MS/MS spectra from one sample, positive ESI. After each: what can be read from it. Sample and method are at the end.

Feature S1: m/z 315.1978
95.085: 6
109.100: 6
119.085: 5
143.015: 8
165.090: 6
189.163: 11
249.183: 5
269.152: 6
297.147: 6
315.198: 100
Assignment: Precursor ion composition C17H31O3S+; no structure assigned. It comes off at 5.1 min.
Fragment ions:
- 315.198 C17H31O3S+ (precursor)
- 249.183 C16H25O2+ (CH6OS lost)
- 189.163 C14H21+
- 165.090 C10H13O2+
- 143.015 C6H7O2S+
- 119.085 C9H11+
- 109.100 C8H13+
- 95.085 C7H11+

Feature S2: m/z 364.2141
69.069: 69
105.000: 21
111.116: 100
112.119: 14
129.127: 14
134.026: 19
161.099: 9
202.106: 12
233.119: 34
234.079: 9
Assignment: C17H34NO5S+; most likely C17H33NO5S as [M+H]+. No structure assigned. It comes off at 5.4 min.
Fragment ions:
- 234.079 C9H16NO4S+
- 233.119 C11H21O3S+
- 202.106 C9H16NO4+
- 161.099 C8H17OS+
- 134.026 C4H8NO2S+
- 129.127 C8H17O+
- 111.116 C8H15+
- 105.000 C3H5O2S+
- 69.069 C5H9+

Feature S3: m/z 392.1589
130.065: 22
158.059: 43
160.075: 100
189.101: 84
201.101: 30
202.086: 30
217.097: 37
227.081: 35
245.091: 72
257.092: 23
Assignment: C22H22N3O4+; most likely C22H21N3O4 as [M+H]+. No structure assigned. It comes off at 5.8 min.
Fragment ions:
- 245.091 C13H13N2O3+
- 227.081 C13H11N2O2+
- 202.086 C12H12NO2+
- 201.101 C12H13N2O+
- 189.101 C11H13N2O+
- 160.075 C10H10NO+
- 158.059 C10H8NO+
- 130.065 C9H8N+
Ranked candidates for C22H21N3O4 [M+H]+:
- N#CCCOc1ccc(C2OC(c3c[nH]c4ccccc34)C(=O)NC2CO)cc1 (23%)
- N#CCCOc1ccc(C(O)C2COC(c3c[nH]c4ccccc34)C(=O)N2)cc1 (13%)
- something else (64%)

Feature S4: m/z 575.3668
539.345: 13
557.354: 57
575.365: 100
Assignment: Ion C32H51N2O7+; neutral C32H50N2O7, RDBE 9; structure open. It comes off at 5.8 min.
Fragment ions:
- 575.365 C32H51N2O7+ (precursor)
- 557.354 C32H49N2O6+ (H2O lost)
- 539.345 C32H47N2O5+ (2 H2O lost)

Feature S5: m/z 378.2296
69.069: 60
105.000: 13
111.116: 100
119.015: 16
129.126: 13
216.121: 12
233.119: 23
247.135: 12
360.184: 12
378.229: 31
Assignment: C18H36NO5S+; most likely C18H35NO5S as [M+H]+. No structure assigned. Likely class: Carboxylic acids and derivatives. It comes off at 6.1 min.
Fragment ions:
- 378.229 C18H36NO5S+ (precursor)
- 247.135 C12H23O3S+
- 233.119 C11H21O3S+
- 216.121 C10H18NO4+
- 129.126 C8H17O+
- 119.015 C4H7O2S+
- 111.116 C8H15+
- 105.000 C3H5O2S+
- 69.069 C5H9+

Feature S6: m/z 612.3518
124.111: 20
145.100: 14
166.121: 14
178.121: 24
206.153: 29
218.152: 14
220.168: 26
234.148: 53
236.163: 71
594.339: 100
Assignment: Ion formula probably C35H50NO8+. It comes off at 6.2 min.
Fragment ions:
- 594.339 C35H48NO7+ (H2O lost)
- 236.163 C14H22NO2+
- 234.148 C14H20NO2+
- 220.168 C14H22NO+
- 218.152 C14H20NO+
- 206.153 C13H20NO+
- 178.121 C11H16NO+
- 166.121 C10H16NO+
- 145.100 C11H13+
- 124.111 C8H14N+

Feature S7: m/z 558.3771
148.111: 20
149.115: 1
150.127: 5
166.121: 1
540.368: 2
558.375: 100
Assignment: Ion formula probably C33H52NO6+. Another ion of the same compound would help confirm this. It comes off at 6.5 min.
Fragment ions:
- 558.375 C33H52NO6+ (precursor)
- 166.121 C10H16NO+
- 150.127 C10H16N+
- 148.111 C10H14N+

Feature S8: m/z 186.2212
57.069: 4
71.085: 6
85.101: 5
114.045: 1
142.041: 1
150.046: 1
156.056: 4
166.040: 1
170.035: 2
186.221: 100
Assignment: The ion is C12H28N+. It comes off at 7.5 min.
Fragment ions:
- 186.221 C12H28N+ (precursor)
- 85.101 C6H13+
- 71.085 C5H11+
- 57.069 C4H9+

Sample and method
Source given for the study: environmental samples
MS platform: LTQ Orbitrap Elite
Study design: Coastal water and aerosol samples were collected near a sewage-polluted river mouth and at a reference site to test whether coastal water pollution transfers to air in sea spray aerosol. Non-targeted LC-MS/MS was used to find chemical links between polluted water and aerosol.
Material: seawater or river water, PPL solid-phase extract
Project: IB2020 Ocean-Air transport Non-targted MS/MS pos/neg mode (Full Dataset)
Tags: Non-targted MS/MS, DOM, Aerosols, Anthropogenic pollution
